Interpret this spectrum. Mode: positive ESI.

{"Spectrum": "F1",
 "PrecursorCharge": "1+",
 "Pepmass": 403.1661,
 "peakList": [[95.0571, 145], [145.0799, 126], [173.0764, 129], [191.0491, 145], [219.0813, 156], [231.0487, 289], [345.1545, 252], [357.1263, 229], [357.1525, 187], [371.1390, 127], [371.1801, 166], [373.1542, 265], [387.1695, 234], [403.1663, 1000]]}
Formula C22H24F2N2OS ([M+H]+), rings plus double bonds: 11. No structure assigned. Retention 55 s.
Annotated peaks: m/z 403.1663 C22H25F2N2OS+ (precursor); m/z 373.1542 C21H23F2N2S+ (CH2O lost); m/z 371.1390 C21H21F2N2S+ (CH4O lost); m/z 345.1545 C20H24FNOS+•; m/z 231.0487 C13H7F2NO+•; m/z 219.0813 C16H11O+

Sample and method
Source: Sarcophyton glaucum
Mass spectrometer: maXis
Sample metadata: extract: dichloromethane-methanol (1:1); setting: Neco Channel; method: C18 reverse phase, ESI positive, maXis; latitude and longitude as deposited: 7.21 N, 134.38 E; material: soft coral crude extract; strain: S. glaucum clade D
Title: Sarcophyton coral samples from Palau
